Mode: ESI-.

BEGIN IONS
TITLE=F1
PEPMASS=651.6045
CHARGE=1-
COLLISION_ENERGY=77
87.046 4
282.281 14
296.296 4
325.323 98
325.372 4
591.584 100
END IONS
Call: Ion formula C40H79N2O4-; adduct and structure open. Likely class: Fatty Acyls. tR 41 s.
Fragment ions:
  591.584 C38H75N2O2-
  325.323 C20H41N2O-
  282.281 C18H36NO-

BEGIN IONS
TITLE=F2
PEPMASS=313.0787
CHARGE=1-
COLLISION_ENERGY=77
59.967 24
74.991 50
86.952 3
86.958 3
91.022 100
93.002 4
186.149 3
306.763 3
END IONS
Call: Level 4: C11H22O6S2 | [M-H]-. tR 41 s.
Fragment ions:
  93.002 C2H5O2S-
  91.022 C3H7OS-
  74.991 C2H3OS-

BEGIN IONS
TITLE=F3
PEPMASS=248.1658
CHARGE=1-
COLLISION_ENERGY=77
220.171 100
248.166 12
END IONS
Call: Ion formula C15H22NO2-; adduct and structure open. tR 44 s.
Fragment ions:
  248.166 C15H22NO2- precursor
  220.171 C14H22NO-

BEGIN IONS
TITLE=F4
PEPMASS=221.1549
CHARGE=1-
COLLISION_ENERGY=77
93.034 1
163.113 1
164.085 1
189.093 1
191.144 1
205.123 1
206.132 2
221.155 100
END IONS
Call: Ion formula C14H21O2-; adduct and structure open. Likely class: Benzene and substituted derivatives. Possibly formed in the source. tR 44 s.
Fragment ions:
  221.155 C14H21O2- precursor
  206.132 C13H18O2-•
  205.123 C13H17O2-
  191.144 C13H19O-
  164.085 C10H12O2-•
  163.113 C11H15O-
  93.034 C6H5O-

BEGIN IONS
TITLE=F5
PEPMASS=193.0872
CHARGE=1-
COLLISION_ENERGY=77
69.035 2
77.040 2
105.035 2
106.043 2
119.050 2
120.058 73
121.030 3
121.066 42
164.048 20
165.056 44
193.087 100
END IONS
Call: Ion C11H13O3-, likely [M-H]- of C11H14O3; structure open. Likely class: Benzene and substituted derivatives. tR 45 s.
Fragment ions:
  193.087 C11H13O3- precursor
  165.056 C9H9O3-
  164.048 C9H8O3-•
  121.066 C8H9O-
  120.058 C8H8O-•

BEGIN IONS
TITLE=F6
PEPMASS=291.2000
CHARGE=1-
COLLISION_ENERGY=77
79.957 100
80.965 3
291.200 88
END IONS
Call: Ion C15H31O3S-, likely [M-H]- of C15H32O3S; structure open. Likely class: Organic sulfonic acids and derivatives. tR 49 s.
Structure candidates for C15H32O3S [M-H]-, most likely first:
  pentadecane-1-sulfonic acid, CCCCCCCCCCCCCCCS(=O)(=O)O (29%)
  something else (71%)

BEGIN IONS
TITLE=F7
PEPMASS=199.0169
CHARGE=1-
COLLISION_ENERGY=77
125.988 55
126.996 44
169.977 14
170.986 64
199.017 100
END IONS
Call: Ion C9H8ClO3-, likely [M-H]- of C9H9ClO3; structure open. Likely class: Benzene and substituted derivatives. tR 49 s.
Fragment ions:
  199.017 C9H8ClO3- precursor
  170.986 C7H4ClO3-
  169.977 C7H3ClO3-•
  126.996 C6H4ClO-
  125.988 C6H3ClO-•

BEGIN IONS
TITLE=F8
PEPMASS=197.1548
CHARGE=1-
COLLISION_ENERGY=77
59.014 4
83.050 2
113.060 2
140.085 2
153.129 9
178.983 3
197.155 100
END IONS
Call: Ion C12H21O2-, likely [M-H]- of C12H22O2; structure open. tR 50 s.
Fragment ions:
  197.155 C12H21O2- precursor
  153.129 C10H17O-
  83.050 C5H7O-
  59.014 C2H3O2-

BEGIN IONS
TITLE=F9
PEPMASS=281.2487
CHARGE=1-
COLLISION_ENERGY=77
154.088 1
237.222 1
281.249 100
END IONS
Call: Ion formula C18H33O2-; adduct and structure open. Possibly formed in the source. tR 50 s.
Fragment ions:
  281.249 C18H33O2- precursor
  237.222 C16H29O-

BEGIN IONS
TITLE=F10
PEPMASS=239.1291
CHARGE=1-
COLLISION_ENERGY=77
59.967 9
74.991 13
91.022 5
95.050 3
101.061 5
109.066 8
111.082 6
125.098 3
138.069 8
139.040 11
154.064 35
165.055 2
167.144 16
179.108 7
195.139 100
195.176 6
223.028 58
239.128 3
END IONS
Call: Ion C13H19O4-, likely [M-H]- of C13H20O4; structure open. tR 51 s.
Structure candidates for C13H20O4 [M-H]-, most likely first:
  CC(C)CC(=O)C1=C(O)C(CC(C)C)OC1=O (20%)
  something else (80%)
Fragment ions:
  239.128 C13H19O4- precursor
  195.139 C12H19O2-
  179.108 C11H15O2-
  167.144 C11H19O-
  154.064 C8H10O3-•
  139.040 C7H7O3-
  111.082 C7H11O-
  109.066 C7H9O-
  101.061 C5H9O2-

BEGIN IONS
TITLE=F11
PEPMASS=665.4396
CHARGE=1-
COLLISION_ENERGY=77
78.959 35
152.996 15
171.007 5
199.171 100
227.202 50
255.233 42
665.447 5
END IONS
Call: Level 3: PG 28:0 | C34H67O10P | [M-H]-. tR 51 s.
Fragment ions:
  665.447 C34H66O10P- precursor
  255.233 C16H31O2-
  227.202 C14H27O2-
  199.171 C12H23O2-
  171.007 C3H8O6P-
  152.996 C3H6O5P-
  78.959 O3P-

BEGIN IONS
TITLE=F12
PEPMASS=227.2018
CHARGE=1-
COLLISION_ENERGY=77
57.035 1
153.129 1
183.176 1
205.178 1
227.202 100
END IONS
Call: Ion formula C14H27O2-; adduct and structure open. Possibly formed in the source. tR 52 s.
Fragment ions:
  227.202 C14H27O2- precursor
  183.176 C12H23O-
  153.129 C10H17O-
  57.035 C3H5O-

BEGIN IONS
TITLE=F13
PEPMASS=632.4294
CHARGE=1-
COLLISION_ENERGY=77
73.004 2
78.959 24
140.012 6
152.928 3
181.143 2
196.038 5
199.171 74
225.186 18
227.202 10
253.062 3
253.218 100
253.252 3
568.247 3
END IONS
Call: Fragments are those of a phosphatidylethanolamine. Mass fits PE 12:0_16:1, C33H64NO8P, as [M-H]-. tR 56 s.
Fragment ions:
  253.218 C16H29O2-
  227.202 C14H27O2-
  225.186 C14H25O2-
  199.171 C12H23O2-
  196.038 C5H11NO5P-
  140.012 C2H7NO4P-
  78.959 O3P-

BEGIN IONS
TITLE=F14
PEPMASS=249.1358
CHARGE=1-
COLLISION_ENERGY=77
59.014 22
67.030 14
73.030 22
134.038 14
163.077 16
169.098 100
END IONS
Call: Ion formula C12H17N4O2-; adduct and structure open. tR 59 s.
Fragment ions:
  169.098 C8H13N2O2-
  163.077 C10H11O2-
  134.038 C8H6O2-•
  73.030 C3H5O2-
  67.030 C3H3N2-
  59.014 C2H3O2-

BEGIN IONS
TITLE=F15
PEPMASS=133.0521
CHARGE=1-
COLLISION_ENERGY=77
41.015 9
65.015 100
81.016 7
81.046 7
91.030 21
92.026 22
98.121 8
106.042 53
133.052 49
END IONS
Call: Ion formula C6H5N4-; adduct and structure open. tR 80 s.
Fragment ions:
  133.052 C6H5N4- precursor
  106.042 C5H4N3-
  92.026 C4H2N3-
  91.030 C5H3N2-
  65.015 C3HN2-

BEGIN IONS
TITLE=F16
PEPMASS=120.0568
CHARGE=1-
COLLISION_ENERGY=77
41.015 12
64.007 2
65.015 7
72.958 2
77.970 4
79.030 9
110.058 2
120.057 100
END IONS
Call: Ion C6H6N3-, likely [M-H]- of C6H7N3; structure open. tR 83 s.
Structure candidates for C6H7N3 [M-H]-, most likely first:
  2,5-dimethyl-1H-imidazole-4-carbonitrile, Cc1nc(C#N)c(C)[nH]1 (7%)
  3,5-dimethyl-1H-pyrazole-4-carbonitrile, Cc1n[nH]c(C)c1C#N (6%)
  something else (87%)
Fragment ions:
  120.057 C6H6N3- precursor
  79.030 C4H3N2-
  65.015 C3HN2-
  64.007 C3N2-•

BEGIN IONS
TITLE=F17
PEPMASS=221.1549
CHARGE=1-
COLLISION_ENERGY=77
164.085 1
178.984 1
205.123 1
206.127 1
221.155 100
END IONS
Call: Ion formula C14H21O2-; adduct and structure open. Possibly formed in the source. tR 86 s.
Fragment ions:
  221.155 C14H21O2- precursor
  205.123 C13H17O2-
  164.085 C10H12O2-•

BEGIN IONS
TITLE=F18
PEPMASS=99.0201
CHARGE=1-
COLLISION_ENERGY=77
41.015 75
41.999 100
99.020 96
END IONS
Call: Ion C3H3N2O2-, likely [M-H]- of C3H4N2O2; structure open. tR 91 s.
Structure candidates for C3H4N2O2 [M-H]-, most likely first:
  Hydantoin, O=C1CNC(=O)N1 (15%)
  2-amino-1,3-oxazol-4-one, NC1=NC(=O)CO1 (9%)
  N#CNC(=O)CO (in silico) (7%)
  something else (69%)
Fragment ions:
  99.020 C3H3N2O2- precursor
  41.999 CNO-

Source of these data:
Species: Escherichia coli
Mass spectrometer: Thermo Orbitrap Exploris 240
Dose: 4x MIC
Material: bacterial cell pellet
Time: 0 h
Strain: clinical isolate
Title: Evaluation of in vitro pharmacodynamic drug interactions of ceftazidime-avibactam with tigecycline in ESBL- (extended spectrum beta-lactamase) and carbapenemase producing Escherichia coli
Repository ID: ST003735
